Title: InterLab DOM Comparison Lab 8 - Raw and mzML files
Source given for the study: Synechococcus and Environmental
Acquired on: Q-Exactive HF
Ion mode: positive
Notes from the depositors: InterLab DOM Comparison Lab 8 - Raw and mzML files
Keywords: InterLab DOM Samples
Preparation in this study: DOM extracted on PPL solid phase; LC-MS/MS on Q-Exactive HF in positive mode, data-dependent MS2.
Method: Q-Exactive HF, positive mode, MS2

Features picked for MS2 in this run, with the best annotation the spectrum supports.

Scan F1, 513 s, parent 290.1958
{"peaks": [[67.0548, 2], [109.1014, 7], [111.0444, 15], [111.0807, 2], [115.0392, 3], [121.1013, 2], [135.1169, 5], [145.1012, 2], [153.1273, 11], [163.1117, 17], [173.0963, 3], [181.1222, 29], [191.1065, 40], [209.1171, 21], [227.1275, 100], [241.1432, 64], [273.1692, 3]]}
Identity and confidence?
Likely formula C14H24O5 ([M+NH4]+, ion C14H28NO5+). (p = 1.00)

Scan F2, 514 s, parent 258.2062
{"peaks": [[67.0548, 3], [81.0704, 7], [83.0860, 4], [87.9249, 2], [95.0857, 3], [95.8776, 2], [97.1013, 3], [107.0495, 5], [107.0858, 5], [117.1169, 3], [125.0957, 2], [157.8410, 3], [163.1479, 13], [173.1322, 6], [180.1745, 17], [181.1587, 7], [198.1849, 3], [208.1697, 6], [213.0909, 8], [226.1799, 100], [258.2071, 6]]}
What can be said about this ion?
Main product ions: 226.1799 C13H24NO2+, 180.1745 C12H22N+, 163.1479 C12H19+, 81.0704 C6H9+. Likely formula C14H27NO3 ([M+H]+, ion C14H28NO3+). (p = 0.96).
Ranked candidates for C14H27NO3 [M+H]+: COC(=O)CCCCCCCCCCCC(N)=O (in silico): 9% | 14-amino-14-oxotetradecanoic acid, NC(=O)CCCCCCCCCCCCC(=O)O (in silico): 3% | none of these: 88%

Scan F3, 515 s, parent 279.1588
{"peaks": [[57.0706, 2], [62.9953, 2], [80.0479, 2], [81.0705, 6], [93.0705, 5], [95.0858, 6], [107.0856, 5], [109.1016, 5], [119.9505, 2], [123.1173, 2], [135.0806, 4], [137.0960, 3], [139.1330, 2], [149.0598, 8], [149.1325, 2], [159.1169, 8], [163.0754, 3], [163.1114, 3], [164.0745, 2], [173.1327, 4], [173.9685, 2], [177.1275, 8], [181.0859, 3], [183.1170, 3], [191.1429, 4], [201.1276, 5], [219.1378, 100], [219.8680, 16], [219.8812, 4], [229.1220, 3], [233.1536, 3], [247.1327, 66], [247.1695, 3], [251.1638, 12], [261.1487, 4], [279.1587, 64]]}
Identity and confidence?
Likely formula C16H22O4 ([M+H]+, ion C16H23O4+). (p = 0.92)

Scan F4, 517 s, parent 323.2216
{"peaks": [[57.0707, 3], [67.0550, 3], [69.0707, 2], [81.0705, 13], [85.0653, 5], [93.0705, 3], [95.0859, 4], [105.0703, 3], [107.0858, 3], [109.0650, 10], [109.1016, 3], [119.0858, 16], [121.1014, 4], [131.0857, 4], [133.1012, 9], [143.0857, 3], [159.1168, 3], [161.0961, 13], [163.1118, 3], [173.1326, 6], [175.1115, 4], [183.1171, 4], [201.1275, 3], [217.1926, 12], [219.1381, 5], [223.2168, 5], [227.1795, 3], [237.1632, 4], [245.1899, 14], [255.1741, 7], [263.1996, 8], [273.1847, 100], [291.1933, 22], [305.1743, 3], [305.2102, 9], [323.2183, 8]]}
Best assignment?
The ion is C19H31O4+. (p = 0.99)

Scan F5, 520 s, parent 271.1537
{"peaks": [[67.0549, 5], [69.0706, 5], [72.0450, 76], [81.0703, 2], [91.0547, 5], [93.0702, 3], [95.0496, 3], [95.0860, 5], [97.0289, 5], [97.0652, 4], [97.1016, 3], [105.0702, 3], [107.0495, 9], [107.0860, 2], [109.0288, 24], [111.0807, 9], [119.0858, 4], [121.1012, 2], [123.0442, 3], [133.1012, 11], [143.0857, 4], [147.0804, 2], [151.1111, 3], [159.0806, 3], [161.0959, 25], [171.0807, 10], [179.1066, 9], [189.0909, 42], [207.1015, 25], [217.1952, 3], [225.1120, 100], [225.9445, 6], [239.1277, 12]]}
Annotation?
Likely formula C14H22O5 ([M+H]+, ion C14H23O5+). (p = 0.94)

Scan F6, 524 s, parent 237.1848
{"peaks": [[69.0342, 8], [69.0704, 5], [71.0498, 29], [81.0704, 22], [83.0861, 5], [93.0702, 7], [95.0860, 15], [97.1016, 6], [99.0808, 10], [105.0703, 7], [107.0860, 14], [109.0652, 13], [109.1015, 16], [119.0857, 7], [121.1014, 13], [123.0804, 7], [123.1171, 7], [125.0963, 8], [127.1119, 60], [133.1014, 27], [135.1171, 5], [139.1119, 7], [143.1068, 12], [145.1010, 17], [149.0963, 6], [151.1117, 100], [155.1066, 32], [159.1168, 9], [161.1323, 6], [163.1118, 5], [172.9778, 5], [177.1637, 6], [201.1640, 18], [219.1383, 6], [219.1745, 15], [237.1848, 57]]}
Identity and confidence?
The ion is C15H25O2+. (p = 1.00)

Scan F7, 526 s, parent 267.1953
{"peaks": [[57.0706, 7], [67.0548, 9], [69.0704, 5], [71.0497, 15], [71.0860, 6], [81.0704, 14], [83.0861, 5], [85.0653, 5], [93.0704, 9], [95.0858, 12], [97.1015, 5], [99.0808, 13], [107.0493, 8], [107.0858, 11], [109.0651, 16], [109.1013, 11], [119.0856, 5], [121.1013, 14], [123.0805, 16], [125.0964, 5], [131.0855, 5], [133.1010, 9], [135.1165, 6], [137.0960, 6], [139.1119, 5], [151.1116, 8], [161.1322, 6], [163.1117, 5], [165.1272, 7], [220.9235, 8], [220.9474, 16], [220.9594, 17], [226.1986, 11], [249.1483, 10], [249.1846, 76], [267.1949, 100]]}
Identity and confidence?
Peaks explained: 249.1846 C16H25O2+, 123.0805 C8H11O+, 109.0651 C7H9O+, 71.0497 C4H7O+. The ion is C16H27O3+. (p = 1.00)

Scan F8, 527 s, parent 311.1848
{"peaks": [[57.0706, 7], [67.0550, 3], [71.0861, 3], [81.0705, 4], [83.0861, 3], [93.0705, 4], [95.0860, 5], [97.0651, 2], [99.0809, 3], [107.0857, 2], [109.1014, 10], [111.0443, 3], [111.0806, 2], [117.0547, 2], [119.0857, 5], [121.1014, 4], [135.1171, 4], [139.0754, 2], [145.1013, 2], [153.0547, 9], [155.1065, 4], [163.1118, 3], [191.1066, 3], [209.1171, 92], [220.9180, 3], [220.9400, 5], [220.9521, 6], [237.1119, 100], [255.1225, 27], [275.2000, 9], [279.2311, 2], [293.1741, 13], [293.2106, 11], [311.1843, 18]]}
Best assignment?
The ion is C17H27O5+. (p = 0.99)

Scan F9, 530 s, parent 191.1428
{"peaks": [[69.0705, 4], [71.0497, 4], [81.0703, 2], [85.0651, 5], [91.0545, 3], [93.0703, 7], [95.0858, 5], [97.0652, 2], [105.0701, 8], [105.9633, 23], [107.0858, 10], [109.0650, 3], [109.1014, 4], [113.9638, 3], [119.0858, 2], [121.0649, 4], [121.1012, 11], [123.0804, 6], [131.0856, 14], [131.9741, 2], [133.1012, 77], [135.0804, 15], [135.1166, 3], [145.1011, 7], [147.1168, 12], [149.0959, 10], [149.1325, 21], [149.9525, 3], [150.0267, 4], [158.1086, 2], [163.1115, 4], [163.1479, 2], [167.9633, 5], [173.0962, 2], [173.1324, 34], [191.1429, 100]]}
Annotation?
The ion is C13H19O+. (p = 1.00)

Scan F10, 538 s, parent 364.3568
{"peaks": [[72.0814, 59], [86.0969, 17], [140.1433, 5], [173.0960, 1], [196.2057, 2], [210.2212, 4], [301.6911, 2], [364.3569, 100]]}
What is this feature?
The ion is C24H46NO+. (p = 1.00).
Ranked candidates for C24H47NO2 [M+H-H2O]+: 3-methyl-2-[[(Z)-octadec-9-enyl]amino]pentanoic acid, CCCCCCCCC=CCCCCCCCCNC(C(=O)O)C(C)CC: 8% | 4-methyl-2-[[(Z)-octadec-9-enyl]amino]pentanoic acid, CCCCCCCCC=CCCCCCCCCNC(CC(C)C)C(=O)O: 5% | none of these: 87%

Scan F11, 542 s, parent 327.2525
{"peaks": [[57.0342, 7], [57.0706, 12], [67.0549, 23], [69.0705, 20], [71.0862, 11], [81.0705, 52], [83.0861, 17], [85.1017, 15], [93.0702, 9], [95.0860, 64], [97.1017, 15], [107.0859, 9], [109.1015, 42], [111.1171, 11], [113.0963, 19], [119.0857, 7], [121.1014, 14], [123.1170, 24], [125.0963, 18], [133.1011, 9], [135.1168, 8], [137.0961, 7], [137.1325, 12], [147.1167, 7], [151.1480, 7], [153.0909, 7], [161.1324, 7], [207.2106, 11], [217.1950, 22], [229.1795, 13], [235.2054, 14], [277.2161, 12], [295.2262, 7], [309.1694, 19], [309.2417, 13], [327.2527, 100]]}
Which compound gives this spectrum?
The ion is C19H35O4+. (p = 1.00)

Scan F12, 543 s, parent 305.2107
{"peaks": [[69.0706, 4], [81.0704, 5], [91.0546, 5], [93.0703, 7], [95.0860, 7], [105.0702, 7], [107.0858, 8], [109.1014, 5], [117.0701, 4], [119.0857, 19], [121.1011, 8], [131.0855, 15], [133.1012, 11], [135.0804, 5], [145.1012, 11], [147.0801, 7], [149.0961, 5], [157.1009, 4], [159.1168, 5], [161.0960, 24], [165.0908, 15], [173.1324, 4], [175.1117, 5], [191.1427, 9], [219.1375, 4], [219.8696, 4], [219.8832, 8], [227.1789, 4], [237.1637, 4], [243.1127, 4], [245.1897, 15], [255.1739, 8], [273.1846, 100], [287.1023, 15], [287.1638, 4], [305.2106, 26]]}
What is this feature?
The ion is C19H29O3+. (p = 1.00).
Ranked candidates for C19H28O3 [M+H]+: CCC=CC=C1C(=O)C=CC1CCCCCCCC(=O)OC: 12% | none of these: 88%

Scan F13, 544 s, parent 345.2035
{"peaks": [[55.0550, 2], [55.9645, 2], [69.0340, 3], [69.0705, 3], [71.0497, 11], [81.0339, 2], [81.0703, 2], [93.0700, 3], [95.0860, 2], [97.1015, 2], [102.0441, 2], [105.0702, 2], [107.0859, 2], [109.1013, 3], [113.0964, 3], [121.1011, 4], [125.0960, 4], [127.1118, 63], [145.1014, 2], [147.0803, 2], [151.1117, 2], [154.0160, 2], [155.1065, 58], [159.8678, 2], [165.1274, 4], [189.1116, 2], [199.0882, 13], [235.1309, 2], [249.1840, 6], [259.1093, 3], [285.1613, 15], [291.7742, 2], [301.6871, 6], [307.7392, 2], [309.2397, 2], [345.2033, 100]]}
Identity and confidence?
The ion is C19H30NaO4+. This ion alone may not settle the call. (p = 0.97)

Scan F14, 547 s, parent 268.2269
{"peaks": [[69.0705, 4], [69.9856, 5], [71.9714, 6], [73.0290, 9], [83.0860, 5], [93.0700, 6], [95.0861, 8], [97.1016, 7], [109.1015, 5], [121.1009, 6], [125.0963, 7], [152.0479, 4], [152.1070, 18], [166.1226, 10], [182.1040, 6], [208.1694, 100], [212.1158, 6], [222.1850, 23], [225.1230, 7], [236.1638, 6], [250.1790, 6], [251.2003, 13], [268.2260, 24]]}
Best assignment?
The ion is C16H30NO2+. (p = 0.97)

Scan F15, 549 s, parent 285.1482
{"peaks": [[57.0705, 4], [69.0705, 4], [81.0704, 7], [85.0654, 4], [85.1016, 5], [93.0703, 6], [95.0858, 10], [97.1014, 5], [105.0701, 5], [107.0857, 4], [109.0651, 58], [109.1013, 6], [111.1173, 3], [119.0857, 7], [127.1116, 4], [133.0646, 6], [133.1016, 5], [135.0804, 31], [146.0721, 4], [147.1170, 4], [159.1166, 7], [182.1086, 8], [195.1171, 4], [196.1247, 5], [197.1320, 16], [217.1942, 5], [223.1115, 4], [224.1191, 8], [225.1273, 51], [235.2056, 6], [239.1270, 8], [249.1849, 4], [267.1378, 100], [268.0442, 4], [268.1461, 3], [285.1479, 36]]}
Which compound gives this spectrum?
Assigned ions: 267.1378 C18H19O2+, 225.1273 C16H17O+, 109.0651 C7H9O+. The ion is C18H21O3+. (p = 0.98)

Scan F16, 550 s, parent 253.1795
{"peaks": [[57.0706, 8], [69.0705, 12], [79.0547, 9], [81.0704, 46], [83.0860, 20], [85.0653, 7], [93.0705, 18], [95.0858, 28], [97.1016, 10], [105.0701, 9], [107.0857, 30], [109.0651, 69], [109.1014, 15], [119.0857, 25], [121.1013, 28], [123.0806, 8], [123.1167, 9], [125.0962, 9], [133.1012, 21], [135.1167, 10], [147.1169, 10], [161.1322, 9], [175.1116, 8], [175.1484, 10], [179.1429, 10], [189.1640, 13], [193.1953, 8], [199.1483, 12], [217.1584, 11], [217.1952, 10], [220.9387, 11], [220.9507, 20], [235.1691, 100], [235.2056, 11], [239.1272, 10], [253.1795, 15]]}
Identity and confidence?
The ion is C15H25O3+. (p = 1.00)

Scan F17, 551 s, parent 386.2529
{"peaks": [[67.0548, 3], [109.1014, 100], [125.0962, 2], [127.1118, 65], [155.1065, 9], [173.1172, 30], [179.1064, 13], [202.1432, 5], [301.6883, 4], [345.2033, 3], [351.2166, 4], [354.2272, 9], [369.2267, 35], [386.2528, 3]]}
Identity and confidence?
Assigned ions: 354.2272 C19H32NO5+, 179.1064 C11H15O2+, 173.1172 C9H17O3+, 155.1065 C9H15O2+, 127.1118 C8H15O+, 109.1014 C8H13+. Likely formula C20H32O6 ([M+NH4]+, ion C20H36NO6+). (p = 0.98)

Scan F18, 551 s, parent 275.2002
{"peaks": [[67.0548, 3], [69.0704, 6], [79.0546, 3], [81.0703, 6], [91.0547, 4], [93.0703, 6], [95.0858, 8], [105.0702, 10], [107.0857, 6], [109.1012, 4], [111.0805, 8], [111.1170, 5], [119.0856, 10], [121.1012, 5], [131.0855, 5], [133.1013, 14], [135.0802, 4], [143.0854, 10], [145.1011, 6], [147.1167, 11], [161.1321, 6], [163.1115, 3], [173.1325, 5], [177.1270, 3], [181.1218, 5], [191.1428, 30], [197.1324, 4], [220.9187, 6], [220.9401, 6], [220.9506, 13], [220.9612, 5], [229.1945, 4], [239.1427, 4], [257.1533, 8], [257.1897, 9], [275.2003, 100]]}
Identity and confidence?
The ion is C18H27O2+. (p = 0.99)
